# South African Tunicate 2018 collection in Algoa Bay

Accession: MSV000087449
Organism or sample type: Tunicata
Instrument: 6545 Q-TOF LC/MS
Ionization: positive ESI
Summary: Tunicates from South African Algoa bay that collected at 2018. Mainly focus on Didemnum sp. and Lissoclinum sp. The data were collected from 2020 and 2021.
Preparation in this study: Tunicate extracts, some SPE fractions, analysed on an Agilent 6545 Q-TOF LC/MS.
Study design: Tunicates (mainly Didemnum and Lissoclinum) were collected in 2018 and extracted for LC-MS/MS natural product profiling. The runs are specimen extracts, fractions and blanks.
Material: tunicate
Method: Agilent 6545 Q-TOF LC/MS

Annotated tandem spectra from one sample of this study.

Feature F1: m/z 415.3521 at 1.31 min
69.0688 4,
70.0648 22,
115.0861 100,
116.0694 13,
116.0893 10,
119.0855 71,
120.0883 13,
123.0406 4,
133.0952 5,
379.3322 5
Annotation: C23H47N2O4+; most likely C23H46N2O4 as [M+H]+. No structure assigned. Confidence 0.94.
Candidates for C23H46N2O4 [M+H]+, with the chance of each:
  3-hydroxyoctadecanoyl ornithine, CCCCCCCCCCCCCCCC(O)CC(=O)NC(CCCN)C(=O)O (19%)
  not listed (81%)

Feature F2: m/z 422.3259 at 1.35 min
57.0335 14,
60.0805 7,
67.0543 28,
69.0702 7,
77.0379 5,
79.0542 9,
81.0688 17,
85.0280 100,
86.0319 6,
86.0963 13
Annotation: The ion is C25H44NO4+. Confidence 1.00.

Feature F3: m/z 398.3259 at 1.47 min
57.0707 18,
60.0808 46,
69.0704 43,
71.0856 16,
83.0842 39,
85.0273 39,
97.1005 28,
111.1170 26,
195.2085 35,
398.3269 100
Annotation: Assigned ions: 111.1170 C8H15+, 97.1005 C7H13+, 85.0273 C4H5O2+, 83.0842 C6H11+, 69.0704 C5H9+, 60.0808 C3H10N+. The ion is C23H44NO4+. Confidence 0.96.

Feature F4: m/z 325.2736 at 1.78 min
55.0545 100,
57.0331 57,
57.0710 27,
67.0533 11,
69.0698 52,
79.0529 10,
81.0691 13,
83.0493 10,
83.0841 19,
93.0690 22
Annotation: The ion is C20H37O3+. Possibly formed in the source. Confidence 0.99.

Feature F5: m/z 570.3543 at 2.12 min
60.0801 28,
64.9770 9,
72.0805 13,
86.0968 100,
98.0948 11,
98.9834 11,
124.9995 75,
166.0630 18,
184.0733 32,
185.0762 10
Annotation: Fragments: 124.9995 C2H6O4P+, 86.0968 C5H12N+. The ion is C30H53NO7P+. Class: Glycerophospholipids. Confidence 0.98.

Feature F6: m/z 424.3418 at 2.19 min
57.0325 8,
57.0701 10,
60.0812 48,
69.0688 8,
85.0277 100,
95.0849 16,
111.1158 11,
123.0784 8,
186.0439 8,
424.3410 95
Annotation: The ion is C25H46NO4+. Confidence 0.99.

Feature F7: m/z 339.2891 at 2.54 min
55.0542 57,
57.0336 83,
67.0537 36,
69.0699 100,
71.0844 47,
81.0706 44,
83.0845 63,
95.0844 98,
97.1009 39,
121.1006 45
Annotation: The ion is C21H39O3+. Class: Glycerolipids. Confidence 1.00.

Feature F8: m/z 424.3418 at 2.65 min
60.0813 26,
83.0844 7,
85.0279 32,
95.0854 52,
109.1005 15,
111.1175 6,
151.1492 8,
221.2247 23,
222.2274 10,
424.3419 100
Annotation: Fragments are those of a acylcarnitine. Mass fits CAR 18:2, C25H45NO4, as [M+H]+.

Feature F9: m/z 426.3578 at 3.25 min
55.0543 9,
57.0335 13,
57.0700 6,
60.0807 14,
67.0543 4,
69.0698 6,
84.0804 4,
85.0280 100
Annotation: Fragments: 85.0280 C4H5O2+, 60.0807 C3H10N+, 57.0335 C3H5O+, 55.0543 C4H7+. The ion is C25H48NO4+. Class: Fatty Acyls. Confidence 1.00.

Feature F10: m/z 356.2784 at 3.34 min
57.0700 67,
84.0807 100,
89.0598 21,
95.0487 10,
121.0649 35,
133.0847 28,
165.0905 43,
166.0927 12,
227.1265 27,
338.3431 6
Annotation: The ion is C20H38NO4+. Confidence 0.96.

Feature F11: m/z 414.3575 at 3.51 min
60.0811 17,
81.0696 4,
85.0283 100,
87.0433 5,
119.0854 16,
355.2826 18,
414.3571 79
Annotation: Peaks explained: 355.2826 C21H39O4+, 119.0854 C9H11+, 85.0283 C4H5O2+, 60.0811 C3H10N+. CAR 17:0, C24H47NO4, [M+H]+; acylcarnitine by its class-specific fragments.

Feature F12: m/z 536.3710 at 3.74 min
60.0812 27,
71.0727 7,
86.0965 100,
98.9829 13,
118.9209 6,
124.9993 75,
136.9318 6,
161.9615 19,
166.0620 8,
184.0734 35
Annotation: lysophosphatidylcholine; LPC 19:1; C27H54NO7P; [M+H]+.

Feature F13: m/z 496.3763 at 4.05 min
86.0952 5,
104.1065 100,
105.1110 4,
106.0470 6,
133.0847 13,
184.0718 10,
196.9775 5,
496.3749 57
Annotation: C25H55NO6P+; most likely C25H54NO6P as [M+H]+. No structure assigned. Class: Glycerophospholipids. Confidence 0.92.
Candidates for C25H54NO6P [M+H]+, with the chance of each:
  1-O-Hexadecyl-2-O-methyl-rac-glycero-3-phosphocholine, CCCCCCCCCCCCCCCCOCC(COP(=O)([O-])OCC[N+](C)(C)C)OC (10%)
  1-O-hexadecyl-2-C-methyl-3-phosphatidylcholine, CCCCCCCCCCCCCCCCOCC(C)(O)COP(=O)([O-])OCC[N+](C)(C)C (6%)
  not listed (84%)

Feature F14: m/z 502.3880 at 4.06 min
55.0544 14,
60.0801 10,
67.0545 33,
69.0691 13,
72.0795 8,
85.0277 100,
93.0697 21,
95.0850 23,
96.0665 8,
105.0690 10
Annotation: The ion is C31H52NO4+. Confidence 0.97.

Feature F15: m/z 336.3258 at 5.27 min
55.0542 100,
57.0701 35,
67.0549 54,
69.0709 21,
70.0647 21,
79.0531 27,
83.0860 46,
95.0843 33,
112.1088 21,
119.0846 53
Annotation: The ion is C22H42NO+. Confidence 0.91.

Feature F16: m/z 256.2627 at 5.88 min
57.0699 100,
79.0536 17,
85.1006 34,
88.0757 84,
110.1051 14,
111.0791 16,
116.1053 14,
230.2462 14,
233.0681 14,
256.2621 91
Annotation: C16H34NO+; most likely C16H33NO as [M+H]+. No structure assigned. Confidence 0.92.
Candidates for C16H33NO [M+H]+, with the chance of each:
  Palmitamide, CCCCCCCCCCCCCCCC(N)=O (20%)
  not listed (80%)

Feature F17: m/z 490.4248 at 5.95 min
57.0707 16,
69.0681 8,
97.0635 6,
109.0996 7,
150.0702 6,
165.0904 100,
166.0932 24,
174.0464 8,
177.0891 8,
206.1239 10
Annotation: The ion is C31H56NO3+. Confidence 0.99.

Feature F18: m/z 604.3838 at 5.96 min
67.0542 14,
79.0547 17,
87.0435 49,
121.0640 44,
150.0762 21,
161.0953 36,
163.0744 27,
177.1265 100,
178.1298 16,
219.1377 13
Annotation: Main product ions: 177.1265 C12H17O+, 87.0435 C4H7O2+. The ion is C34H54NO8+. Confidence 0.96.

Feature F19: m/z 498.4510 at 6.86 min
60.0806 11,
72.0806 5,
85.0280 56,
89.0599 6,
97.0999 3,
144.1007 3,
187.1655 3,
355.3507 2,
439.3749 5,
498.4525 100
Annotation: Peaks explained: 85.0280 C4H5O2+, 60.0806 C3H10N+. Level 3: CAR 23:0 | C30H59NO4 | [M+H]+.

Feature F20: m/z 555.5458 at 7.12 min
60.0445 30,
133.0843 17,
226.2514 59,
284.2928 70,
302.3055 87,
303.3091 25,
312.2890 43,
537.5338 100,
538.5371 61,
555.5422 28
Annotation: Assigned ions: 537.5338 C34H69N2O2+, 302.3055 C18H40NO2+, 284.2928 C18H38NO+. C34H71N2O3+; most likely C34H70N2O3 as [M+H]+. No structure assigned. Confidence 0.92.

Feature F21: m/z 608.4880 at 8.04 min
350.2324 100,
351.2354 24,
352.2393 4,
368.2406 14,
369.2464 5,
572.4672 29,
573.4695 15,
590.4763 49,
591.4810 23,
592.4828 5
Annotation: Best ion formula, uncertain: C36H66NO6+. Confidence 0.68.

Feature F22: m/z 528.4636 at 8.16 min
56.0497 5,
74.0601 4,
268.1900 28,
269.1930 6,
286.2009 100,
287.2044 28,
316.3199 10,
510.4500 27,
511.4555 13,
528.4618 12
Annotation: Fragments: 510.4500 C31H60NO4+, 316.3199 C19H42NO2+, 286.2009 C15H28NO4+, 268.1900 C15H26NO3+. Best ion formula, uncertain: C31H62NO5+. Confidence 0.64.

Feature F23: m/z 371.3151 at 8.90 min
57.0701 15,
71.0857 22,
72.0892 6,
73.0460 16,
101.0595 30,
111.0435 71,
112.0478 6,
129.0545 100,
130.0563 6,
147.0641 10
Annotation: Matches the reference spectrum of Di(2-ethylhexyl) adipate. Formula C22H42O4, ion [M+H]+, structure CCCCC(CC)COC(=O)CCCCC(=O)OCC(CC)CCCC.

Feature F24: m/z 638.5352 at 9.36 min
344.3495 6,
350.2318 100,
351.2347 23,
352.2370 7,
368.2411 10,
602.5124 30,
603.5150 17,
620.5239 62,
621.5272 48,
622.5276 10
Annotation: C38H72NO6+; most likely C38H71NO6 as [M+H]+. No structure assigned. Confidence 0.85.

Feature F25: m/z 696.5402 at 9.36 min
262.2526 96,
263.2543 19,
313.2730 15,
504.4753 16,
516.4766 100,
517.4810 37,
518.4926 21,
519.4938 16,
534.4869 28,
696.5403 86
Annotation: C40H74NO8+; most likely C40H73NO8 as [M+H]+. No structure assigned. Class: Sphingolipids. Confidence 0.94.

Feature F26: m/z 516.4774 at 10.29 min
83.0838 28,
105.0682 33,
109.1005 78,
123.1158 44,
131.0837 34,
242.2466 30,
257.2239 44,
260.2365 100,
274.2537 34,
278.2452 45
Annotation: The ion is C34H62NO2+. Confidence 0.95.

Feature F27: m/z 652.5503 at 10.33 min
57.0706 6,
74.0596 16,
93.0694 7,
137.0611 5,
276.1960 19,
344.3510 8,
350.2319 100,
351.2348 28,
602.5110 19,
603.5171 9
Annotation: The ion is C39H74NO6+. Confidence 0.98.

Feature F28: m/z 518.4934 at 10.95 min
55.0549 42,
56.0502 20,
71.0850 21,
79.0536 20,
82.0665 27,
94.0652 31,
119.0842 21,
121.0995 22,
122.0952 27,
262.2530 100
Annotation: The ion is C34H64NO2+. Confidence 0.98.

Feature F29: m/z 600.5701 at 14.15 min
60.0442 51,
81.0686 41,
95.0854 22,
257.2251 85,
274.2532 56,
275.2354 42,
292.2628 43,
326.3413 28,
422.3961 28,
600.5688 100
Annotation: Precursor ion composition C40H74NO2+; no structure assigned.
